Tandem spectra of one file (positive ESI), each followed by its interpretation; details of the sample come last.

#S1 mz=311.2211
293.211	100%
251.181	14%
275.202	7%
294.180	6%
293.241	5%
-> Ion C18H31O4+, likely [M+H]+ of C18H30O4; structure open. Retention time: 0.6 min.
Peak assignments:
  275.202 C18H27O2+ (loss of 2 H2O)
  293.211 C18H29O3+ (loss of H2O)

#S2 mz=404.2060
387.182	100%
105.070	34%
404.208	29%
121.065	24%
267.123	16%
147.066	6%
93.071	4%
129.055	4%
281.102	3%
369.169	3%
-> Ion C22H30NO6+, likely [M+NH4]+ of C22H26O6; structure open. Retention time: 0.6 min.
Possible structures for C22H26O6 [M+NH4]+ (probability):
  Cc1ccc(C2OC3COC(c4ccc(C)cc4)OC3C(C(O)CO)O2)cc1 47%
  Cc1cccc(C2OC3COC(c4cccc(C)c4)OC3C(C(O)CO)O2)c1 6%
  Cc1ccccc1C1OC2COC(c3ccccc3C)OC2C(C(O)CO)O1 5%
  Cc1ccc(C2OCC(C3OC(c4ccc(C)cc4)OC3C(O)CO)O2)cc1 4%
  other 38%
Peak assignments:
  93.071 C7H9+
  105.070 C8H9+
  121.065 C8H9O+
  147.066 C6H11O4+
  267.123 C14H19O5+ (loss of C8H11NO)
  387.182 C22H27O6+ (loss of NH3)
  404.208 C22H30NO6+ (precursor)

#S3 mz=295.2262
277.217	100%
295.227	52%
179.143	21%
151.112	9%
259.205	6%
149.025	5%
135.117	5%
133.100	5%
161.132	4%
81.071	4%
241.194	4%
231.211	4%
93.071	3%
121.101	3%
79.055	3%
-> Ion C18H31O3+, likely [M+H]+ of C18H30O3; structure open. Retention time: 0.8 min.
Peak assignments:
  133.100 C10H13+ (loss of C8H18O3)
  135.117 C10H15+ (loss of C8H16O3)
  151.112 C10H15O+ (loss of C8H16O2)
  161.132 C12H17+ (loss of C6H14O3)
  179.143 C12H19O+ (loss of C6H12O2)
  259.205 C18H27O+ (loss of 2 H2O)
  277.217 C18H29O2+ (loss of H2O)
  295.227 C18H31O3+ (precursor)

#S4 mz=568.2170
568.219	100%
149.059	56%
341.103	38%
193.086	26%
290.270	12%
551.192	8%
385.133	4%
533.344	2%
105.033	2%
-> Ion C30H34NO10+, likely [M+NH4]+ of C30H30O10; structure open. Likely class: Benzene and substituted derivatives. Retention time: 0.8 min.
Possible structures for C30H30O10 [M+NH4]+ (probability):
  O=C(OCCOCCOC(=O)c1ccccc1C(=O)OCCOCCOC(=O)c1ccccc1)c1ccccc1 (in silico) 15%
  O=C(OCCOCCOC(=O)c1ccc(C(=O)OCCOCCOC(=O)c2ccccc2)cc1)c1ccccc1 (in silico) 6%
  other 79%
Peak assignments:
  149.059 C9H9O2+
  193.086 C11H13O3+
  341.103 C19H17O6+
  551.192 C30H31O10+ (loss of NH3)
  568.219 C30H34NO10+ (precursor)

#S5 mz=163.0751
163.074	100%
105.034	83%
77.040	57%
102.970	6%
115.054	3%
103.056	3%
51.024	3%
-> The ion is C10H11O2+. Retention time: 0.9 min.
Peak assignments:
  77.040 C6H5+ (loss of C4H6O2)
  105.034 C7H5O+ (loss of C3H6O)
  163.074 C10H11O2+ (precursor)

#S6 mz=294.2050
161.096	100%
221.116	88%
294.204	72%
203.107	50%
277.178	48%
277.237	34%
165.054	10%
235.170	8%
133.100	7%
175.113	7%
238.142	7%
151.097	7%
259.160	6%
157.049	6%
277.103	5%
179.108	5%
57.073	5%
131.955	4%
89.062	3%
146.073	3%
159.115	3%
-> The ion is C17H28NO3+. Retention time: 1.0 min.
Peak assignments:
  133.100 C10H13+ (loss of C7H15NO3)
  161.096 C11H13O+ (loss of C6H15NO2)
  165.054 C9H9O3+ (loss of C8H19N)
  175.113 C12H15O+ (loss of C5H13NO2)
  221.116 C13H17O3+ (loss of C4H11N)
  235.170 C15H23O2+ (loss of C2H5NO)
  238.142 C13H20NO3+ (loss of C4H8)
  277.178 C17H25O3+ (loss of NH3)
  294.204 C17H28NO3+ (precursor)

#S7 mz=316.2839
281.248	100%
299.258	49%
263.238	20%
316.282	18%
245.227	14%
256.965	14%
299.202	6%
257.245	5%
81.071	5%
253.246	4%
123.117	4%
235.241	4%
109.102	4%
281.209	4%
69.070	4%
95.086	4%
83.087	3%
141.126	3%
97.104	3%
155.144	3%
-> The ion is C18H38NO3+. Retention time: 1.1 min.
Peak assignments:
  81.071 C6H9+
  123.117 C9H15+ (loss of C9H23NO3)
  245.227 C18H29+ (loss of H9NO3)
  263.238 C18H31O+ (loss of 2 H2O + NH3)
  281.248 C18H33O2+ (loss of H2O + NH3)
  299.258 C18H35O3+ (loss of NH3)
  316.282 C18H38NO3+ (precursor)

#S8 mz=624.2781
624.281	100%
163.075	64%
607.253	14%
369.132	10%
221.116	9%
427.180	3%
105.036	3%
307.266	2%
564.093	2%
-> Ion C34H42NO10+, likely [M+NH4]+ of C34H38O10; structure open. Retention time: 1.3 min.
Peak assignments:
  163.075 C10H11O2+
  221.116 C13H17O3+
  369.132 C21H21O6+
  607.253 C34H39O10+ (loss of NH3)
  624.281 C34H42NO10+ (precursor)

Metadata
Study design: Untargeted lipidomics compares hepatic lipid profiles of wild type and knockout mice fed a high fat diet for 10 weeks. Each sample pooled liver tissue from three mice of the same group.
This injection: method: QTOF positive mode; run type: standard; material: lipid standards
Dataset: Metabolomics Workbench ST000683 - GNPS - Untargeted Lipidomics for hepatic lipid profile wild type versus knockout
Tags: Metabolomics Workbench, ST000683, MS analysis
